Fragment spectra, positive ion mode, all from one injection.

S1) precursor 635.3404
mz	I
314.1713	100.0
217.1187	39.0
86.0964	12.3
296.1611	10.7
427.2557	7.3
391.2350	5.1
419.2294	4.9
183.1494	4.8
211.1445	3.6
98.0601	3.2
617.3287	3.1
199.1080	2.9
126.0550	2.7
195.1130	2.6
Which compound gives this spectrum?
C30H47N6O9+; most likely C30H46N6O9 as [M+H]+. No structure assigned. Likely class: Polypeptides. Retention 3.8 min.
Annotated peaks: 86.0964: C5H12N+; 183.1494: C10H19N2O+; 217.1187: C9H17N2O4+; 296.1611: C14H22N3O4+; 314.1713: C14H24N3O5+; 391.2350: C20H31N4O4+; 427.2557: C20H35N4O6+
Chance of each structure for C30H46N6O9 [M+H]+: CC(C)CC(NC(=O)C1CCCN1C(=O)C1CCC(=O)N1)C(=O)N1CCCC1C(=O)N1CCCC1C(=O)NC(C(=O)O)C(C)O (in silico) (0.13); CCC(C)C(NC(=O)C1CCCN1C(=O)C1CCC(=O)N1)C(=O)N1CCCC1C(=O)N1CCCC1C(=O)NC(C(=O)O)C(C)O (in silico) (0.03); not listed (0.84)

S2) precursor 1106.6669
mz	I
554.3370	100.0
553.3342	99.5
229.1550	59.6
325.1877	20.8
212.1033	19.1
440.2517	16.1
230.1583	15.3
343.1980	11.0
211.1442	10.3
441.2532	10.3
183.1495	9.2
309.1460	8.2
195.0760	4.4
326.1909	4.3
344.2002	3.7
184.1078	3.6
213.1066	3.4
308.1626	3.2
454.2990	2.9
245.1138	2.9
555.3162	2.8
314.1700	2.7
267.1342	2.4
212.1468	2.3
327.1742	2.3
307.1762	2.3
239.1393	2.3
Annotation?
Unknown. Retention 3.8 min.

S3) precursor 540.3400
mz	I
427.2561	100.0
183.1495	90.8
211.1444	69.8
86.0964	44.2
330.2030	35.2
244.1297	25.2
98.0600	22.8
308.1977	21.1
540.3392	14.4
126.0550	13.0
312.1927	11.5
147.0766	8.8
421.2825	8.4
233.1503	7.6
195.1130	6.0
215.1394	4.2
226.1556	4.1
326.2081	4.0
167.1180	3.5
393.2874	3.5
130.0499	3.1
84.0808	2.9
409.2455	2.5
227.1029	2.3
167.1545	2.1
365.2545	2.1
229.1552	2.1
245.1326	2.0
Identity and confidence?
C26H46N5O7+; most likely C26H45N5O7 as [M+H]+. No structure assigned. Likely class: Polypeptides. Retention 3.8 min.
Annotated peaks: 86.0964: C5H12N+; 98.0600: C5H8NO+; 126.0550: C6H8NO2+; 147.0766: C5H11N2O3+; 183.1495: C10H19N2O+; 195.1130: C10H15N2O2+; 211.1444: C11H19N2O2+; 215.1394: C10H19N2O3+; 226.1556: C11H20N3O2+; 233.1503: C10H21N2O4+; 244.1297: C10H18N3O4+; 308.1977: C16H26N3O3+; 312.1927: C15H26N3O4+; 326.2081: C16H28N3O4+; 330.2030: C15H28N3O5+; 427.2561: C20H35N4O6+; 540.3392: C26H46N5O7+ (precursor)
Chance of each structure for C26H45N5O7 [M+H]+: CCC(C)C(N)C(=O)N1CCCC1C(=O)N1CCCC1C(=O)NC(CC(C)C)C(=O)NC(C(=O)O)C(C)O (0.46); CCC(C)C(N)C(=O)N1CCCC1C(=O)N1CCCC1C(=O)NC(C(=O)NC(C(=O)O)C(C)O)C(C)CC (in silico) (0.04); CC(C)CC(N)C(=O)N1CCCC1C(=O)N1CCCC1C(=O)NC(CC(C)C)C(=O)NC(C(=O)O)C(C)O (in silico) (0.03); not listed (0.47)

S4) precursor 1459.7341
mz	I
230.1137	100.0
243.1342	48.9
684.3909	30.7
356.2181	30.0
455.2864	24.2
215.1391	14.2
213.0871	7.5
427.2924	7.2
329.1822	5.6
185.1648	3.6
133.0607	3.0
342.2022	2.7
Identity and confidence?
Unassigned. Retention 3.9 min.

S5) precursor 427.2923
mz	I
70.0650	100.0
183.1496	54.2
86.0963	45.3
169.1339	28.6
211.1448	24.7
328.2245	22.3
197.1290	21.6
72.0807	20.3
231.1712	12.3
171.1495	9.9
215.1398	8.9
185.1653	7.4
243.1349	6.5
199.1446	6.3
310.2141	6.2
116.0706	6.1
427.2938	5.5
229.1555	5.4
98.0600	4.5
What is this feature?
C21H39N4O5+; most likely C21H38N4O5 as [M+H]+. No structure assigned. Retention 3.9 min.
Annotated peaks: 70.0650: C4H8N+; 72.0807: C4H10N+; 86.0963: C5H12N+; 98.0600: C5H8NO+; 116.0706: C5H10NO2+; 169.1339: C9H17N2O+; 171.1495: C9H19N2O+; 183.1496: C10H19N2O+; 185.1653: C10H21N2O+; 197.1290: C10H17N2O2+; 199.1446: C10H19N2O2+; 211.1448: C11H19N2O2+; 215.1398: C10H19N2O3+; 229.1555: C11H21N2O3+; 231.1712: C11H23N2O3+; 243.1349: C11H19N2O4+; 427.2938: C21H39N4O5+ (precursor)

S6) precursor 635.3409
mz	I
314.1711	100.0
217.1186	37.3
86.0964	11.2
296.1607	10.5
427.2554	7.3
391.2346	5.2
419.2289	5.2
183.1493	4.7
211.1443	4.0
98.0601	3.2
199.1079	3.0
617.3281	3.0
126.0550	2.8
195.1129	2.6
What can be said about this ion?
C30H47N6O9+; most likely C30H46N6O9 as [M+H]+. No structure assigned. Likely class: Polypeptides. Retention 3.9 min.
Annotated peaks: 86.0964: C5H12N+; 183.1493: C10H19N2O+; 211.1443: C11H19N2O2+; 217.1186: C9H17N2O4+; 296.1607: C14H22N3O4+; 314.1711: C14H24N3O5+; 427.2554: C20H35N4O6+
Chance of each structure for C30H46N6O9 [M+H]+: CC(C)CC(NC(=O)C1CCCN1C(=O)C1CCC(=O)N1)C(=O)N1CCCC1C(=O)N1CCCC1C(=O)NC(C(=O)O)C(C)O (in silico) (0.13); CCC(C)C(NC(=O)C1CCCN1C(=O)C1CCC(=O)N1)C(=O)N1CCCC1C(=O)N1CCCC1C(=O)NC(C(=O)O)C(C)O (in silico) (0.03); not listed (0.84)

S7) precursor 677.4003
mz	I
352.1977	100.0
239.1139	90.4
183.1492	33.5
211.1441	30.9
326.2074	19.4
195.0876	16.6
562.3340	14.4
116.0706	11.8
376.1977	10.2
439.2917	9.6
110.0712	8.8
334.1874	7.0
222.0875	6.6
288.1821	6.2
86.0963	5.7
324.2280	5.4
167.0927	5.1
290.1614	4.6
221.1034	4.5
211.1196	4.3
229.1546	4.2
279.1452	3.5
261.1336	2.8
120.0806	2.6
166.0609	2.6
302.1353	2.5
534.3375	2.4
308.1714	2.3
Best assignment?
C32H53N8O8+; most likely C32H52N8O8 as [M+H]+. No structure assigned. Likely class: Polypeptides. Retention 4.0 min.
Annotated peaks: 86.0963: C5H12N+; 110.0712: C5H8N3+; 116.0706: C5H10NO2+; 167.0927: C7H11N4O+; 183.1492: C10H19N2O+; 195.0876: C8H11N4O2+; 211.1196: C9H15N4O2+; 211.1441: C11H19N2O2+; 221.1034: C10H13N4O2+; 222.0875: C10H12N3O3+; 229.1546: C11H21N2O3+; 239.1139: C10H15N4O3+; 290.1614: C14H20N5O2+; 324.2280: C17H30N3O3+; 326.2074: C16H28N3O4+; 562.3340: C27H44N7O6+

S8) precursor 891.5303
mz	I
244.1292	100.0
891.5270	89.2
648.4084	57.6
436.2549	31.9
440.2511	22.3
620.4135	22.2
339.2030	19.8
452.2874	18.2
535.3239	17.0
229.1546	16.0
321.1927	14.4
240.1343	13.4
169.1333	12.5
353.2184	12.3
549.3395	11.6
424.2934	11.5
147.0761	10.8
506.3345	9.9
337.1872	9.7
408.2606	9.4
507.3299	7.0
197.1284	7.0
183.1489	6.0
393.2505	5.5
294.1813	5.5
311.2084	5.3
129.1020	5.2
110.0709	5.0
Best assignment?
No annotation. Retention 4.0 min.

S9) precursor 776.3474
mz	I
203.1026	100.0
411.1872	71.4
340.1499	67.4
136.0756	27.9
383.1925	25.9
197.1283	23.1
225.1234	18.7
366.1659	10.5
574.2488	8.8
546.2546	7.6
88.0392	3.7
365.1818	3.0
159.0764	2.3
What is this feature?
C35H50N7O13+; most likely C35H49N7O13 as [M+H]+. No structure assigned. Likely class: Polypeptides. Retention 4.0 min.
Annotated peaks: 136.0756: C8H10NO+; 197.1283: C10H17N2O2+; 203.1026: C8H15N2O4+; 225.1234: C11H17N2O3+; 340.1499: C15H22N3O6+; 366.1659: C17H24N3O6+
Chance of each structure for C35H49N7O13 [M+H]+: CC(C)CC(NC(=O)C1CCC(=O)N1)C(=O)NC(CC(=O)O)C(=O)NC(C)C(=O)NC(Cc1ccc(O)cc1)C(=O)N1CCCC1C(=O)NC(CO)C(=O)O (in silico) (0.10); not listed (0.90)

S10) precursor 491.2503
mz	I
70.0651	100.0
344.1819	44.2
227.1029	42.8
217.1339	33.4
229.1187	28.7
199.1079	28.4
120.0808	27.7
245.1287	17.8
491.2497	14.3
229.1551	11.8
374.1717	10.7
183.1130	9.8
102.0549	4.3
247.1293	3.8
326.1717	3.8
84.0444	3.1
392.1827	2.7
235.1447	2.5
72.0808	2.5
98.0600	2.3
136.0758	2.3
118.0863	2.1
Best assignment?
C24H35N4O7+; most likely C24H34N4O7 as [M+H]+. No structure assigned. Likely class: Polypeptides. Retention 4.0 min.
Annotated peaks: 70.0651: C4H8N+; 102.0549: C4H8NO2+; 120.0808: C8H10N+; 183.1130: C9H15N2O2+; 199.1079: C9H15N2O3+; 217.1339: C13H17N2O+; 227.1029: C10H15N2O4+; 229.1187: C10H17N2O4+; 229.1551: C11H21N2O3+; 245.1287: C14H17N2O2+; 344.1819: C15H26N3O6+; 374.1717: C19H24N3O5+; 491.2497: C24H35N4O7+ (precursor)
Chance of each structure for C24H34N4O7 [M+H]+: CC(C)C(NC(=O)C(CCC(=O)O)NC(=O)C1CCCN1C(=O)C(N)Cc1ccccc1)C(=O)O (in silico) (0.23); not listed (0.77)

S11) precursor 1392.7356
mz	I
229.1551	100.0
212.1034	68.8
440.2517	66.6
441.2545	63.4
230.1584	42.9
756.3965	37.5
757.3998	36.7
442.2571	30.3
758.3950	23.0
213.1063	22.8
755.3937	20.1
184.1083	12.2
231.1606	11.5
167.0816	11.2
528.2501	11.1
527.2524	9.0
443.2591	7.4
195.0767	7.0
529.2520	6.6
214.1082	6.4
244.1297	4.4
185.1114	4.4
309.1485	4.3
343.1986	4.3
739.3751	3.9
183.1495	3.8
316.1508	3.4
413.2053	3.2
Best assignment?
No confident match or formula. Retention 4.0 min.

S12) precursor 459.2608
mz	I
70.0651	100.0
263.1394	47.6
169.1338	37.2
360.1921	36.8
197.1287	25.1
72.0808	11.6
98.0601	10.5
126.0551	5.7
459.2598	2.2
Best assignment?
C24H35N4O5+; most likely C24H34N4O5 as [M+H]+. No structure assigned. Likely class: Polypeptides. Retention 4.0 min.
Annotated peaks: 70.0651: C4H8N+; 72.0808: C4H10N+; 98.0601: C5H8NO+; 126.0551: C6H8NO2+; 169.1338: C9H17N2O+; 197.1287: C10H17N2O2+; 263.1394: C14H19N2O3+; 360.1921: C19H26N3O4+ loss of C5H9NO; 459.2598: C24H35N4O5+ (precursor)
Chance of each structure for C24H34N4O5 [M+H]+: CC(C)C(N)C(=O)N1CCCC1C(=O)N1CCCC1C(=O)NC(Cc1ccccc1)C(=O)O (in silico) (0.22); not listed (0.78)

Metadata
Source: Escherichia coli
Acquired on: Orbitrap ID-X
Medium: LB
Method: Orbitrap ID-X LC-MS/MS
Extract: XAD resin
Title: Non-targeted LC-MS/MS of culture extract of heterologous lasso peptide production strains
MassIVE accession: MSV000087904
